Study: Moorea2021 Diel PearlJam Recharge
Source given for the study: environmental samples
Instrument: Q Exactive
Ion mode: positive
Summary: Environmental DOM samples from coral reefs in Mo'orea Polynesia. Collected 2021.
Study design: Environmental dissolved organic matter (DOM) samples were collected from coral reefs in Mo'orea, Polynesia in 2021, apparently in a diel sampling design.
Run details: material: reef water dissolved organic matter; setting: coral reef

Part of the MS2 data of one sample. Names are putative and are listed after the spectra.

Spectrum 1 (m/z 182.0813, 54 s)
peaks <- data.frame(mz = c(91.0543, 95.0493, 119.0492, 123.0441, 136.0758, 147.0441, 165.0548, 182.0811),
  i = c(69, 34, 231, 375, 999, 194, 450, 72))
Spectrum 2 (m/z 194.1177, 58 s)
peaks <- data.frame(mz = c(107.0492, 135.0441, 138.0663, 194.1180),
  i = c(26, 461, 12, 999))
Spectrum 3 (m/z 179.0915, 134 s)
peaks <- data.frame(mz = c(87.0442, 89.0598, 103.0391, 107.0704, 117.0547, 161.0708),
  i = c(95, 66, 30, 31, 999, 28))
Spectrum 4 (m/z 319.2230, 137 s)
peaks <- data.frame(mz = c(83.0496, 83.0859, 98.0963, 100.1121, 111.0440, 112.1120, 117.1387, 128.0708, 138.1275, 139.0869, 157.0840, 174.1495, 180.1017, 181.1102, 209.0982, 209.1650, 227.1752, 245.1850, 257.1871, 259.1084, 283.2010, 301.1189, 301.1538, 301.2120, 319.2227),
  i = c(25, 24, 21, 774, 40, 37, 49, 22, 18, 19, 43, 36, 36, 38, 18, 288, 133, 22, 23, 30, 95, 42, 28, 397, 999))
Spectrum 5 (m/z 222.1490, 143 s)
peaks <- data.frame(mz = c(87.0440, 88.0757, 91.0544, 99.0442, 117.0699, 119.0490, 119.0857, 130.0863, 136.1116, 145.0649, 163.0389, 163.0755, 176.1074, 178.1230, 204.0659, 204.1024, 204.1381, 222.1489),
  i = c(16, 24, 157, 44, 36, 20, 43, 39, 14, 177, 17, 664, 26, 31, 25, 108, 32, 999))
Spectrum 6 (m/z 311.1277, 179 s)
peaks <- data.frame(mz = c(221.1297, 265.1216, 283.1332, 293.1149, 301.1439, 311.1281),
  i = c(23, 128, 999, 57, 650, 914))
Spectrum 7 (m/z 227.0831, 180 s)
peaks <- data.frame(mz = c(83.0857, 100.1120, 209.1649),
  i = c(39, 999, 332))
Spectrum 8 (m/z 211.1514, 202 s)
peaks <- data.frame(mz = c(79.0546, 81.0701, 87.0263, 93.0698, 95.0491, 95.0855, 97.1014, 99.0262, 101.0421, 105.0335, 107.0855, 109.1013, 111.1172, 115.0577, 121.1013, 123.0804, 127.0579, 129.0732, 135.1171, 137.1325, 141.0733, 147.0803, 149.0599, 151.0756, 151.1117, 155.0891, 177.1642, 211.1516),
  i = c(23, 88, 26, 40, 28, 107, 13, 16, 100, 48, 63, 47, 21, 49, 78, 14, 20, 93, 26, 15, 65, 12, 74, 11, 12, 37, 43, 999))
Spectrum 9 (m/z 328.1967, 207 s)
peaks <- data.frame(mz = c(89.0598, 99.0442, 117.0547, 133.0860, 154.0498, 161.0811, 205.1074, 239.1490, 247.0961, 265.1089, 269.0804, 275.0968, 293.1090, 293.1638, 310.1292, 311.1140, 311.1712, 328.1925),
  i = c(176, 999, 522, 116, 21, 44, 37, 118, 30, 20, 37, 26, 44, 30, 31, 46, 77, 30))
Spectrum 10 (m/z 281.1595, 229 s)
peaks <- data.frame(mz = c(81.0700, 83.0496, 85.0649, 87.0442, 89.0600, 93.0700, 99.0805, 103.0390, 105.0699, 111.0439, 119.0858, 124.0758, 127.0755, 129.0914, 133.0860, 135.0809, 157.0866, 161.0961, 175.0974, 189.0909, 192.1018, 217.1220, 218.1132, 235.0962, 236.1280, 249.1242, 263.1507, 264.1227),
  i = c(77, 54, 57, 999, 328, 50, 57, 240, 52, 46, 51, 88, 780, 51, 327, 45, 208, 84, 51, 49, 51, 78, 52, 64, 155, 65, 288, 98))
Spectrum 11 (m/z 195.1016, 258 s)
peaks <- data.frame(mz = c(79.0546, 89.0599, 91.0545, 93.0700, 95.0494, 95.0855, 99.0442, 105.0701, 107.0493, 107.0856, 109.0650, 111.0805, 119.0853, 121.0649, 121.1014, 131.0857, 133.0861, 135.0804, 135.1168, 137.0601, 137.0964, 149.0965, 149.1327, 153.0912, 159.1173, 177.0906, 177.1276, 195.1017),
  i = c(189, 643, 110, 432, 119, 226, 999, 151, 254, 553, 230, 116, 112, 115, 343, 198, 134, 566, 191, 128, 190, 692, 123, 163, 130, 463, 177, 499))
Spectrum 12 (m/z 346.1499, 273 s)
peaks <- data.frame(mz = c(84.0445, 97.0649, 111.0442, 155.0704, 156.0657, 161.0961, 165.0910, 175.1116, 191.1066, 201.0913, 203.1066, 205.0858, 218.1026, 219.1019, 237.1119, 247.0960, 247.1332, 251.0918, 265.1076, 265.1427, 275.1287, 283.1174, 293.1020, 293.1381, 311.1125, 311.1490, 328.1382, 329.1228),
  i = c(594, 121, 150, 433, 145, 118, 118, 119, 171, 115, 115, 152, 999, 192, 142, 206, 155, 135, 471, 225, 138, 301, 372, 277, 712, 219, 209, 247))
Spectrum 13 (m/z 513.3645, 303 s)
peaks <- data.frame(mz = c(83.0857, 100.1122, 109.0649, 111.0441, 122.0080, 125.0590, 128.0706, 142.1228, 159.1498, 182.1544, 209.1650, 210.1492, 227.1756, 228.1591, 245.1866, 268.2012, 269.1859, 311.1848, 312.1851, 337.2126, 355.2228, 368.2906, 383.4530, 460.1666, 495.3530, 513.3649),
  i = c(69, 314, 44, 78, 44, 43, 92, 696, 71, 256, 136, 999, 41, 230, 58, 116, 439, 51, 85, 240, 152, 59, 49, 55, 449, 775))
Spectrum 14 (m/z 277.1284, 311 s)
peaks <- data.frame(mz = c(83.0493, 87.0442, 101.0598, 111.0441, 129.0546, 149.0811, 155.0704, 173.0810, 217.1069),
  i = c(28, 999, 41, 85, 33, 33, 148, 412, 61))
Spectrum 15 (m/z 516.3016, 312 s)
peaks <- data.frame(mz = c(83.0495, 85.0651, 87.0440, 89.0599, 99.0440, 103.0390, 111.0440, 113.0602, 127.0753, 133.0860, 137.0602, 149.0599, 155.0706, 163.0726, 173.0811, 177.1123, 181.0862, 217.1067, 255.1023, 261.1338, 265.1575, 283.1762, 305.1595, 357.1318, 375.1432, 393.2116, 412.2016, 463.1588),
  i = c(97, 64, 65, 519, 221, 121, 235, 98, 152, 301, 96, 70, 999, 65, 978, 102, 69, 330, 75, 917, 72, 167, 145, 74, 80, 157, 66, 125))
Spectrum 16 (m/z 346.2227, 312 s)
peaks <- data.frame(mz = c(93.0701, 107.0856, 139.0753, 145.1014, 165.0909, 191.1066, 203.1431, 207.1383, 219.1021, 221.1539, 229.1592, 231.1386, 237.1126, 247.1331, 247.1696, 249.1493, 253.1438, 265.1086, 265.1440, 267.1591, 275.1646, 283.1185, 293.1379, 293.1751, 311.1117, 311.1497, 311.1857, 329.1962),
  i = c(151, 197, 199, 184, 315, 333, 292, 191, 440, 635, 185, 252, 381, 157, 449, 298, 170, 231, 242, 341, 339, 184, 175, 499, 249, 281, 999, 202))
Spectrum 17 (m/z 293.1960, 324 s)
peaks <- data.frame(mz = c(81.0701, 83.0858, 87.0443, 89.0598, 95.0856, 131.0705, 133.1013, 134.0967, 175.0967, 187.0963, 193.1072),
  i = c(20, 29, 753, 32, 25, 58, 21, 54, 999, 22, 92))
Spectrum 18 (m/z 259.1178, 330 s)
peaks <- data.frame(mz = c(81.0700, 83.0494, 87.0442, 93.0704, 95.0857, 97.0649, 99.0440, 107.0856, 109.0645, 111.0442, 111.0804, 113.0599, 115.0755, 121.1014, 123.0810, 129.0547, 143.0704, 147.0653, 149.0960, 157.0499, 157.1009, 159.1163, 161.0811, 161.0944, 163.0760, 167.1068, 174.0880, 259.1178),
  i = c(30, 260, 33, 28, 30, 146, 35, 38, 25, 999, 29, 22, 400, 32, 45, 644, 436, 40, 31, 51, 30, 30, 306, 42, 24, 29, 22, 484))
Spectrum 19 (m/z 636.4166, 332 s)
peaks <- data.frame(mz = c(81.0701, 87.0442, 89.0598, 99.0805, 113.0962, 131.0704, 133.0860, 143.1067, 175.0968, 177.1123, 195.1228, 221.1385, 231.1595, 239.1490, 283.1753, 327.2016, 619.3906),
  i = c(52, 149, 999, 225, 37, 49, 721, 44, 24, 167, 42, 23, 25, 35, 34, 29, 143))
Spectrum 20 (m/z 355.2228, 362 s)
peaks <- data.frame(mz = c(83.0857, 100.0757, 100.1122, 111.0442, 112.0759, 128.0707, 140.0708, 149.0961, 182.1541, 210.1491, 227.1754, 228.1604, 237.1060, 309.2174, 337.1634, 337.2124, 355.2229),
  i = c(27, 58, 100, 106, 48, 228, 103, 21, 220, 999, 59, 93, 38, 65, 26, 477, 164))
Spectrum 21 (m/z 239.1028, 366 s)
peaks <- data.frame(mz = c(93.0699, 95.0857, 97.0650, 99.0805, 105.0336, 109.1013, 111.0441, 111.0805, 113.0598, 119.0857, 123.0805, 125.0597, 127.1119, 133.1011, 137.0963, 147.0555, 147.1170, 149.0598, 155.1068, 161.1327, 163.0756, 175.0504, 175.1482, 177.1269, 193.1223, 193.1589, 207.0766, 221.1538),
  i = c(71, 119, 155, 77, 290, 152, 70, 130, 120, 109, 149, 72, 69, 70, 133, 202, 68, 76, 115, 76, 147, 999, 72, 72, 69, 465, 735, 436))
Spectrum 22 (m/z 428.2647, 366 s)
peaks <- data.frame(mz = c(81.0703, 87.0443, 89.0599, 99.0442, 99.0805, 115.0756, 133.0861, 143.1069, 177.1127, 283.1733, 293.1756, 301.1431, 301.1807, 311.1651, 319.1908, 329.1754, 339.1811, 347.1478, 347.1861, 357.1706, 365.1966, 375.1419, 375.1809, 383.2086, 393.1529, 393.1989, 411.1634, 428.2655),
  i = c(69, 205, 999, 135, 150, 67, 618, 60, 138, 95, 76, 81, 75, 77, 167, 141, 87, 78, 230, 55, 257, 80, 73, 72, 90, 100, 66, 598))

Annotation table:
1 (182.0813): [M+H]+ of Tyrosine (C9H11NO3); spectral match. NC(Cc1ccc(O)cc1)C(=O)O
2 (194.1177): Composition C11H16NO2+; not identified further.
3 (179.0915): Fragments: 117.0547 C5H9O3+, 89.0598 C4H9O2+, 87.0442 C4H7O2+. Likely formula C7H14O5 ([M+H]+, ion C7H15O5+).
Candidates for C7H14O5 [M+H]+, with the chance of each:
  2-(2-hydroxyethoxy)ethyl 2-methoxyacetate, COCC(=O)OCCOCCO (17%)
  not listed (83%)
4 (319.2230): Likely formula C15H30N2O5 ([M+H]+, ion C15H31N2O5+). Class: Fatty Acyls.
Candidates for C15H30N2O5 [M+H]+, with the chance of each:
  NCCCCCCNC(=O)CCCCC(=O)OCC(O)CO (in silico) (13%)
  not listed (87%)
5 (222.1490): Fragments: 163.0755 C10H11O2+, 145.0649 C10H9O+. Composition C13H20NO2+; not identified further.
6 (311.1277): Composition C19H19O4+; not identified further.
7 (227.0831): Unknown.
8 (211.1514): Main product ions: 141.0733 C8H13S+, 129.0732 C7H13S+, 121.1013 C9H13+, 101.0421 C5H9S+, 95.0855 C7H11+, 81.0701 C6H9+. Composition C13H23S+; not identified further.
9 (328.1967): Likely formula C13H26O8 ([M+NH4]+, ion C13H30NO8+).
10 (281.1595): Assigned ions: 127.0755 C7H11O2+, 89.0600 C4H9O2+, 87.0442 C4H7O2+. Best ion formula, uncertain: C12H25O7+.
11 (195.1016): Assigned ions: 149.0965 C10H13O+, 135.0804 C9H11O+, 99.0442 C5H7O2+. Composition C11H15O3+; not identified further. May be an in-source fragment.
12 (346.1499): Composition C15H24NO8+; not identified further.
13 (513.3645): Likely formula C26H48N4O6 ([M+H]+, ion C26H49N4O6+). Class: Fatty Acyls.
14 (277.1284): Fragments: 173.0810 C8H13O4+, 155.0704 C8H11O3+, 87.0442 C4H7O2+. Likely formula C12H20O7 ([M+H]+, ion C12H21O7+). Class: Carboxylic acids and derivatives.
Candidates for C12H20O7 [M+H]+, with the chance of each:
  6-[2-(2-acetyloxyethoxy)ethoxy]-6-oxohexanoic acid, CC(=O)OCCOCCOC(=O)CCCCC(=O)O (in silico) (19%)
  not listed (81%)
15 (516.3016): Likely formula C22H42O12 ([M+NH4]+, ion C22H46NO12+).
Candidates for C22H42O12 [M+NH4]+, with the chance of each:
  O=C(O)CCCCC(=O)OCCOCCOCCOCCOCCOCCOCCOCCO (30%)
  not listed (70%)
16 (346.2227): Likely formula C17H28O6 ([M+NH4]+, ion C17H32NO6+).
17 (293.1960): Main product ions: 193.1072 C8H17O5+, 175.0967 C8H15O4+, 131.0705 C6H11O3+, 87.0443 C4H7O2+. Likely formula C14H28O6 ([M+H]+, ion C14H29O6+).
18 (259.1178): Composition C12H19O6+; not identified further.
19 (636.4166): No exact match. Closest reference: HO-PEG13-OH, OCCOCCOCCOCCOCCOCCOCCOCCOCCOCCOCCOCCOCCO ([M+NH4]+ 608.3852), shifted by +28.0313 (+C2H4). Formula C28H58O14, [M+NH4]+. The formula is firmer than the structure.
20 (355.2228): Assigned ions: 337.2124 C18H29N2O4+, 210.1491 C12H20NO2+, 182.1541 C11H20NO+, 140.0708 C7H10NO2+, 128.0707 C6H10NO2+, 111.0442 C6H7O2+. Composition C18H31N2O5+; not identified further.
Candidates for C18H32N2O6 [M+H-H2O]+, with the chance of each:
  O=C(O)CCCCC(=O)NCCCCCCNC(=O)CCCCC(=O)O (18%)
  not listed (82%)
21 (239.1028): Likely formula C11H14N2O4 ([M+H]+, ion C11H15N2O4+).
Candidates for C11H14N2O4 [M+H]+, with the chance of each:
  Obtucarbamate A, COC(=O)Nc1ccc(C)c(NC(=O)OC)c1 (18%)
  Obtucarbamate B, COC(=O)Nc1cccc(NC(=O)OC)c1C (7%)
  not listed (75%)
22 (428.2647): Likely formula C22H34O7 ([M+NH4]+, ion C22H38NO7+).
